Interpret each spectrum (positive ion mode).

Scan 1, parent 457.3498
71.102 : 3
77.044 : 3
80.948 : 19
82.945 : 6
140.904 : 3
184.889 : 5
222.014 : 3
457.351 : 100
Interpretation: No confident match or formula. Retention time: 327 s.

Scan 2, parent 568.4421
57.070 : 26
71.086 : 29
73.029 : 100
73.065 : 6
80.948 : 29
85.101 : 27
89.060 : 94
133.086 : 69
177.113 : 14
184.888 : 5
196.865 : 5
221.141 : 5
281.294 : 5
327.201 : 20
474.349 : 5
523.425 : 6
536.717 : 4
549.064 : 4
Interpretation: Ion C29H62NO9+, likely [M+NH4]+ of C29H58O9; structure open. Class: Carboxylic acids and derivatives. Retention time: 341 s.

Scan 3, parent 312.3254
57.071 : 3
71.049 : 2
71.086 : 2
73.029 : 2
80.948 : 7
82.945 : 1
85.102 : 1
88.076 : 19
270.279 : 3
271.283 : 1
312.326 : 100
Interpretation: Ion C20H42NO+, likely [M+H]+ of C20H41NO; structure open. Retention time: 355 s.
Structure candidates for C20H41NO [M+H]+, most likely first: N-hexadecylbutanamide, CCCCCCCCCCCCCCCCNC(=O)CCC (0.35); N-hexadecyl-2-methylpropanamide, CCCCCCCCCCCCCCCCNC(=O)C(C)C (0.04); not listed (0.61)

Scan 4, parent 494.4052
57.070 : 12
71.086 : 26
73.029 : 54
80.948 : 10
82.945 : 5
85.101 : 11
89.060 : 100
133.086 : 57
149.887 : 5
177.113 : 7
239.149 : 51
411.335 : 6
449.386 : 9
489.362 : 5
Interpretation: Ion C26H56NO7+, likely [M+NH4]+ of C26H52O7; structure open. Class: Carboxylic acids and derivatives. Retention time: 355 s.
Structure candidates for C26H52O7 [M+NH4]+, most likely first: CCCCCCCCCCCCCCCOCCOCCOCCOCCOCCOC=O (in silico) (0.09); CCCCCCCCCCCCCCCC(=O)OCCOCCOCCOCCOCCO (0.05); not listed (0.86)

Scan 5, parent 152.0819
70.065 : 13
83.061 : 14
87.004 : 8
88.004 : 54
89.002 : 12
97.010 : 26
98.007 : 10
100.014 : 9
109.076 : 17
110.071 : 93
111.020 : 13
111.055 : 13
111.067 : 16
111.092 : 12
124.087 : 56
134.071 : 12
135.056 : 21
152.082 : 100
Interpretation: Ion formula C7H10N3O+; adduct and structure open. Retention time: 356 s.

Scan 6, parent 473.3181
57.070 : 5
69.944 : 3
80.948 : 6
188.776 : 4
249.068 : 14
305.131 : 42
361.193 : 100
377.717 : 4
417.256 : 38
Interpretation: Ion C29H46O3P+, likely [M+H]+ of C29H45O3P; structure open. Class: Benzene and substituted derivatives. Retention time: 365 s.
Structure candidates for C29H45O3P [M+H]+, most likely first: CC(C)(C)c1ccc(OP(C)(=O)Oc2ccc(C(C)(C)C)cc2C(C)(C)C)c(C(C)(C)C)c1 (0.25); bis(2,4-ditert-butylphenyl) methyl phosphite, COP(Oc1ccc(C(C)(C)C)cc1C(C)(C)C)Oc1ccc(C(C)(C)C)cc1C(C)(C)C (0.14); Cc1cc(C(C)(C)C)c(OP(O)Oc2ccc(C(C)(C)C)cc2C(C)(C)C)c(C(C)(C)C)c1 (0.11); not listed (0.50)

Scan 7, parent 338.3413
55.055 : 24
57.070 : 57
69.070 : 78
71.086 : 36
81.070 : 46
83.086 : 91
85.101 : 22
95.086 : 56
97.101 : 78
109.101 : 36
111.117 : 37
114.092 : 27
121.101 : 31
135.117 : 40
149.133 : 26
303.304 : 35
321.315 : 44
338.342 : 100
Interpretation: [M+H]+ of FA 22:1 amide, C22H43NO; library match, given at the level the spectrum supports. (fatty acid amide). Retention time: 366 s.

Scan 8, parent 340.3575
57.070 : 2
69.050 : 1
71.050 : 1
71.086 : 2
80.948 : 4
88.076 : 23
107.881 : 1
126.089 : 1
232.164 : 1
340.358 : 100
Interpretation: Ion C22H46NO+, likely [M+H]+ of C22H45NO; structure open. Retention time: 375 s.
Structure candidates for C22H45NO [M+H]+, most likely first: N-octadecylbutanamide, CCCCCCCCCCCCCCCCCCNC(=O)CCC (0.47); 2-methyl-N-octadecylpropanamide, CCCCCCCCCCCCCCCCCCNC(=O)C(C)C (0.04); not listed (0.49)

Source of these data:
Source given for the study: environmental samples
MS platform: Q Exactive
Preparation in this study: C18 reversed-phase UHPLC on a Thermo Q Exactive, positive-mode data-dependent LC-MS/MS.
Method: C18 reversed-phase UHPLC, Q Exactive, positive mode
Title: EMP 500 Metabolomics
